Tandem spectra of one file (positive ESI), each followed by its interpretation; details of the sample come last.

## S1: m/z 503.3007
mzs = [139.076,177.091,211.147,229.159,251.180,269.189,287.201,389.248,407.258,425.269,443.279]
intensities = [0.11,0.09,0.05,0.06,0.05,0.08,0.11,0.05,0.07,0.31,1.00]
Ion formula C29H43O7+; adduct and structure open. Confidence 0.98. Elutes at 6.1 min.
Peak formulas, by exact mass: 443.279 = C27H39O5+ (C2H4O2 lost) | 425.269 = C27H37O4+ (C2H6O3 lost) | 407.258 = C27H35O3+ (C2H8O4 lost) | 389.248 = C27H33O2+ | 287.201 = C19H27O2+ | 269.189 = C19H25O+ | 251.180 = C19H23+ | 229.159 = C16H21O+ | 211.147 = C16H19+ | 177.091 = C11H13O2+ | 139.076 = C8H11O2+

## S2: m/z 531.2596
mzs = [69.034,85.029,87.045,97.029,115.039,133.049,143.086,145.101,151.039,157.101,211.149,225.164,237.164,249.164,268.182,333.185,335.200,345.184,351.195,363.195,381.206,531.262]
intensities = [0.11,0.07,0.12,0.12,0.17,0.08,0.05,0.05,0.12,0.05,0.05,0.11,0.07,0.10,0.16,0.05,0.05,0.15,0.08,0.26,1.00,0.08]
Ion formula C29H39O9+; adduct and structure open. Class: Steroids and steroid derivatives. Confidence 0.94. Elutes at 6.6 min.
Peak formulas, by exact mass: 531.262 = C29H39O9+ (precursor) | 381.206 = C24H29O4+ | 363.195 = C24H27O3+ | 351.195 = C23H27O3+ | 335.200 = C23H27O2+ | 333.185 = C23H25O2+ | 268.182 = C19H24O+• | 249.164 = C19H21+ | 237.164 = C18H21+ | 225.164 = C17H21+ | 211.149 = C16H19+ | 157.101 = C12H13+ | 151.039 = C8H7O3+ | 145.101 = C11H13+ | 143.086 = C11H11+ | 133.049 = C5H9O4+ | 115.039 = C5H7O3+ | 97.029 = C5H5O2+ | 87.045 = C4H7O2+ | 85.029 = C4H5O2+ | 69.034 = C4H5O+

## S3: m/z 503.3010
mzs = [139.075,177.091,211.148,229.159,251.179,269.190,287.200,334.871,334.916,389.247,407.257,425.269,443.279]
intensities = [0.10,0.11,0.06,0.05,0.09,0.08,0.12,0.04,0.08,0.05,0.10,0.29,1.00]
Ion formula C29H43O7+; adduct and structure open. Confidence 0.98. Elutes at 6.1 min.
Peak formulas, by exact mass: 443.279 = C27H39O5+ (C2H4O2 lost) | 425.269 = C27H37O4+ (C2H6O3 lost) | 407.257 = C27H35O3+ (C2H8O4 lost) | 389.247 = C27H33O2+ | 287.200 = C19H27O2+ | 269.190 = C19H25O+ | 251.179 = C19H23+ | 229.159 = C16H21O+ | 211.148 = C16H19+ | 177.091 = C11H13O2+ | 139.075 = C8H11O2+

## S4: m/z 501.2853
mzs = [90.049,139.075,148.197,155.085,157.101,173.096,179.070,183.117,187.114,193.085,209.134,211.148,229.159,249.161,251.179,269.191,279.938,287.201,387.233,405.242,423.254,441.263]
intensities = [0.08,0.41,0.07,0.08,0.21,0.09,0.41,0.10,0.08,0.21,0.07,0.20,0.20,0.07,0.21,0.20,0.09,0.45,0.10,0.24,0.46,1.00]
Ion formula C29H41O7+; adduct and structure open. Confidence 0.99. Elutes at 6.2 min.
Peak formulas, by exact mass: 441.263 = C27H37O5+ (C2H4O2 lost) | 423.254 = C27H35O4+ (C2H6O3 lost) | 405.242 = C27H33O3+ (C2H8O4 lost) | 387.233 = C27H31O2+ | 287.201 = C19H27O2+ | 269.191 = C19H25O+ | 251.179 = C19H23+ | 229.159 = C16H21O+ | 211.148 = C16H19+ | 193.085 = C11H13O3+ | 183.117 = C14H15+ | 179.070 = C10H11O3+ | 173.096 = C12H13O+ | 157.101 = C12H13+ | 155.085 = C12H11+ | 139.075 = C8H11O2+

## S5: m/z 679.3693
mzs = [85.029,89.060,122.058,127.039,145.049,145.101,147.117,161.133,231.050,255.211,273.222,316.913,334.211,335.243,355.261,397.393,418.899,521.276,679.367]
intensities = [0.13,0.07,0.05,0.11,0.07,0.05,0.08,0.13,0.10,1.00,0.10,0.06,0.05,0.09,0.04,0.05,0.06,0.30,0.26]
Ion formula C36H55O12+; adduct and structure open. Class: Steroids and steroid derivatives. Confidence 0.93. Elutes at 6.5 min.
Peak formulas, by exact mass: 679.367 = C36H55O12+ (precursor) | 521.276 = C28H41O9+ | 335.243 = C17H35O6+ | 273.222 = C19H29O+ | 255.211 = C19H27+ | 231.050 = C9H11O7+ | 161.133 = C12H17+ | 147.117 = C11H15+ | 145.101 = C11H13+ | 145.049 = C6H9O4+ | 127.039 = C6H7O3+ | 89.060 = C4H9O2+ | 85.029 = C4H5O2+

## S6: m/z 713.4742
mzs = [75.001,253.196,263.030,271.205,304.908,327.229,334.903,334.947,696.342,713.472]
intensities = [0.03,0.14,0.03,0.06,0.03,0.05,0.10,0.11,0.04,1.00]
Unknown. Elutes at 6.5 min.

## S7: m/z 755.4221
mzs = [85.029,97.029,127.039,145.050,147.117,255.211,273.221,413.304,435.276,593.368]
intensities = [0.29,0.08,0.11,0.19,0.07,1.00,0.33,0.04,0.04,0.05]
Ion formula C39H63O14+; adduct and structure open. Class: Steroids and steroid derivatives. Confidence 1.00. Elutes at 6.1 min.
Peak formulas, by exact mass: 593.368 = C33H53O9+ | 435.276 = C25H39O6+ | 413.304 = C27H41O3+ | 273.221 = C19H29O+ | 255.211 = C19H27+ | 147.117 = C11H15+ | 145.050 = C6H9O4+ | 127.039 = C6H7O3+ | 97.029 = C5H5O2+ | 85.029 = C4H5O2+

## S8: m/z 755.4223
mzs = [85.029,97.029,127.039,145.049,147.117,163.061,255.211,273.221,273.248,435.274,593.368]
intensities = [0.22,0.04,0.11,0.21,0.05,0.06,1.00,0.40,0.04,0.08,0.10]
Ion formula C39H63O14+; adduct and structure open. Class: Steroids and steroid derivatives. Confidence 1.00. Elutes at 6.1 min.
Peak formulas, by exact mass: 593.368 = C33H53O9+ | 435.274 = C25H39O6+ | 273.221 = C19H29O+ | 255.211 = C19H27+ | 163.061 = C6H11O5+ | 147.117 = C11H15+ | 145.049 = C6H9O4+ | 127.039 = C6H7O3+ | 97.029 = C5H5O2+ | 85.029 = C4H5O2+

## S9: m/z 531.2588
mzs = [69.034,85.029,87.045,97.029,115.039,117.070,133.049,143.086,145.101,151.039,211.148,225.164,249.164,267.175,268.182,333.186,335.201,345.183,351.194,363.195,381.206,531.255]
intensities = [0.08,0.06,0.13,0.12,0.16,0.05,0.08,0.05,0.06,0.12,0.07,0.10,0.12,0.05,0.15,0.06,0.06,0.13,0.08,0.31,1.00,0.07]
Ion formula C29H39O9+; adduct and structure open. Class: Steroids and steroid derivatives. Confidence 0.94. Elutes at 6.3 min.
Peak formulas, by exact mass: 531.255 = C29H39O9+ (precursor) | 381.206 = C24H29O4+ | 363.195 = C24H27O3+ | 335.201 = C23H27O2+ | 333.186 = C23H25O2+ | 268.182 = C19H24O+• | 267.175 = C19H23O+ | 249.164 = C19H21+ | 225.164 = C17H21+ | 211.148 = C16H19+ | 151.039 = C8H7O3+ | 145.101 = C11H13+ | 143.086 = C11H11+ | 133.049 = C5H9O4+ | 117.070 = C9H9+ | 115.039 = C5H7O3+ | 97.029 = C5H5O2+ | 87.045 = C4H7O2+ | 85.029 = C4H5O2+ | 69.034 = C4H5O+

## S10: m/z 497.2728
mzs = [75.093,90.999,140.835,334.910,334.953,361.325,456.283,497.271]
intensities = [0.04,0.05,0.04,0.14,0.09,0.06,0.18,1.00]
No annotation. Elutes at 6.4 min.

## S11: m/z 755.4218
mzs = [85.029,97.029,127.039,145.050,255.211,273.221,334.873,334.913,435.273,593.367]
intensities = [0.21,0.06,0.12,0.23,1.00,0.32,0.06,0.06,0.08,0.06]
Ion formula C39H63O14+; adduct and structure open. Class: Steroids and steroid derivatives. Confidence 1.00. Elutes at 6.1 min.
Peak formulas, by exact mass: 593.367 = C33H53O9+ | 435.273 = C25H39O6+ | 273.221 = C19H29O+ | 255.211 = C19H27+ | 145.050 = C6H9O4+ | 127.039 = C6H7O3+ | 97.029 = C5H5O2+ | 85.029 = C4H5O2+

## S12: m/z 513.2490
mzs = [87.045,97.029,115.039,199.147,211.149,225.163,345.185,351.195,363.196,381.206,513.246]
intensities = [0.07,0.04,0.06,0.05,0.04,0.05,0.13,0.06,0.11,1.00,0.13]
Ion formula C29H37O8+; adduct and structure open. Class: Steroids and steroid derivatives. Confidence 0.95. Elutes at 6.6 min.
Peak formulas, by exact mass: 513.246 = C29H37O8+ (precursor) | 381.206 = C24H29O4+ | 363.196 = C24H27O3+ | 351.195 = C23H27O3+ | 345.185 = C24H25O2+ | 225.163 = C17H21+ | 211.149 = C16H19+ | 199.147 = C15H19+ | 115.039 = C5H7O3+ | 97.029 = C5H5O2+ | 87.045 = C4H7O2+

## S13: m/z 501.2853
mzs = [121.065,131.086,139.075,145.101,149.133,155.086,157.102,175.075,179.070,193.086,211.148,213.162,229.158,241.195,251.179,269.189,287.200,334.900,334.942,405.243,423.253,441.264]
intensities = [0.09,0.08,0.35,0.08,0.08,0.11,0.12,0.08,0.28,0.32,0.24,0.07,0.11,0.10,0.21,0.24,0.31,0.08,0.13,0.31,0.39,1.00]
Ion formula C29H41O7+; adduct and structure open. Confidence 0.99. Elutes at 6.2 min.
Peak formulas, by exact mass: 441.264 = C27H37O5+ (C2H4O2 lost) | 423.253 = C27H35O4+ (C2H6O3 lost) | 405.243 = C27H33O3+ (C2H8O4 lost) | 287.200 = C19H27O2+ | 269.189 = C19H25O+ | 251.179 = C19H23+ | 241.195 = C18H25+ | 229.158 = C16H21O+ | 211.148 = C16H19+ | 193.086 = C11H13O3+ | 179.070 = C10H11O3+ | 175.075 = C11H11O2+ | 157.102 = C12H13+ | 155.086 = C12H11+ | 149.133 = C11H17+ | 145.101 = C11H13+ | 139.075 = C8H11O2+ | 131.086 = C10H11+ | 121.065 = C8H9O+

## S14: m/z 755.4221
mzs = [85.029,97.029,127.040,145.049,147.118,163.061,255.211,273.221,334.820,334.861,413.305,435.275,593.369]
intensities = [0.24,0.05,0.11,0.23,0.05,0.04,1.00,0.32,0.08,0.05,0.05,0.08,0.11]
Ion formula C39H63O14+; adduct and structure open. Class: Steroids and steroid derivatives. Confidence 1.00. Elutes at 6.1 min.
Peak formulas, by exact mass: 593.369 = C33H53O9+ | 435.275 = C25H39O6+ | 413.305 = C27H41O3+ | 273.221 = C19H29O+ | 255.211 = C19H27+ | 163.061 = C6H11O5+ | 147.118 = C11H15+ | 145.049 = C6H9O4+ | 127.040 = C6H7O3+ | 97.029 = C5H5O2+ | 85.029 = C4H5O2+

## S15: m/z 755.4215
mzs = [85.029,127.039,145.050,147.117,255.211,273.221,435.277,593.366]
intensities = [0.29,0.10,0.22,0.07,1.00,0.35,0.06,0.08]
Ion formula C39H63O14+; adduct and structure open. Class: Steroids and steroid derivatives. Confidence 1.00. Elutes at 6.1 min.
Peak formulas, by exact mass: 593.366 = C33H53O9+ | 435.277 = C25H39O6+ | 273.221 = C19H29O+ | 255.211 = C19H27+ | 147.117 = C11H15+ | 145.050 = C6H9O4+ | 127.039 = C6H7O3+ | 85.029 = C4H5O2+

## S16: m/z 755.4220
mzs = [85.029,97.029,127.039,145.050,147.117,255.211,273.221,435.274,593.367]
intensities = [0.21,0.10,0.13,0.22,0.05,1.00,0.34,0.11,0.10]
Ion formula C39H63O14+; adduct and structure open. Class: Steroids and steroid derivatives. Confidence 1.00. Elutes at 6.2 min.
Peak formulas, by exact mass: 593.367 = C33H53O9+ | 435.274 = C25H39O6+ | 273.221 = C19H29O+ | 255.211 = C19H27+ | 147.117 = C11H15+ | 145.050 = C6H9O4+ | 127.039 = C6H7O3+ | 97.029 = C5H5O2+ | 85.029 = C4H5O2+

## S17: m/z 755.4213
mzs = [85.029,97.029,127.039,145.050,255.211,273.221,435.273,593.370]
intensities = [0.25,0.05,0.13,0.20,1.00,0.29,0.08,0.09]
Ion formula C39H63O14+; adduct and structure open. Class: Steroids and steroid derivatives. Confidence 1.00. Elutes at 6.1 min.
Peak formulas, by exact mass: 593.370 = C33H53O9+ | 435.273 = C25H39O6+ | 273.221 = C19H29O+ | 255.211 = C19H27+ | 145.050 = C6H9O4+ | 127.039 = C6H7O3+ | 97.029 = C5H5O2+ | 85.029 = C4H5O2+

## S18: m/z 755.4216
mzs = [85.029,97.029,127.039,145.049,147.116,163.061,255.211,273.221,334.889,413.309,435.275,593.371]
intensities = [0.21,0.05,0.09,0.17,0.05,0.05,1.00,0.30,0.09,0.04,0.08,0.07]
Ion formula C39H63O14+; adduct and structure open. Class: Steroids and steroid derivatives. Confidence 1.00. Elutes at 6.1 min.
Peak formulas, by exact mass: 593.371 = C33H53O9+ | 435.275 = C25H39O6+ | 273.221 = C19H29O+ | 255.211 = C19H27+ | 163.061 = C6H11O5+ | 147.116 = C11H15+ | 145.049 = C6H9O4+ | 127.039 = C6H7O3+ | 97.029 = C5H5O2+ | 85.029 = C4H5O2+

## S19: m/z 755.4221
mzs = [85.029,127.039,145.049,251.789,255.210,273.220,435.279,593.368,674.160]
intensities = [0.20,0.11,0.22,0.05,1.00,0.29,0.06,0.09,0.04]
Ion formula C39H63O14+; adduct and structure open. Class: Steroids and steroid derivatives. Confidence 1.00. Elutes at 6.2 min.
Peak formulas, by exact mass: 593.368 = C33H53O9+ | 273.220 = C19H29O+ | 255.210 = C19H27+ | 145.049 = C6H9O4+ | 127.039 = C6H7O3+ | 85.029 = C4H5O2+

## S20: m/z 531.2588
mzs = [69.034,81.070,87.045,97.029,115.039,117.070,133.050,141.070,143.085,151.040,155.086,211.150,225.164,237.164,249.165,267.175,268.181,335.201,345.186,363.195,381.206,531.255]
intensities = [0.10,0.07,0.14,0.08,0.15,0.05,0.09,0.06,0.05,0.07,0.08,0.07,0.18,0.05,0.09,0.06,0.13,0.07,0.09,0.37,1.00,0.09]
Ion formula C29H39O9+; adduct and structure open. Class: Steroids and steroid derivatives. Confidence 0.94. Elutes at 6.4 min.
Peak formulas, by exact mass: 531.255 = C29H39O9+ (precursor) | 381.206 = C24H29O4+ | 363.195 = C24H27O3+ | 335.201 = C23H27O2+ | 268.181 = C19H24O+• | 267.175 = C19H23O+ | 249.165 = C19H21+ | 237.164 = C18H21+ | 225.164 = C17H21+ | 155.086 = C12H11+ | 151.040 = C8H7O3+ | 143.085 = C11H11+ | 141.070 = C11H9+ | 133.050 = C5H9O4+ | 117.070 = C9H9+ | 115.039 = C5H7O3+ | 97.029 = C5H5O2+ | 87.045 = C4H7O2+ | 81.070 = C6H9+ | 69.034 = C4H5O+

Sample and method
Source: Gaultheria procumbens
Instrument: Orbitrap Fusion
Study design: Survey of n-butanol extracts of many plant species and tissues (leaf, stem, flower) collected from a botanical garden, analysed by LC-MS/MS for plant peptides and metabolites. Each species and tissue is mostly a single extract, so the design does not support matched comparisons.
Material: leaf
Setting: botanical garden, adult live plants
Project: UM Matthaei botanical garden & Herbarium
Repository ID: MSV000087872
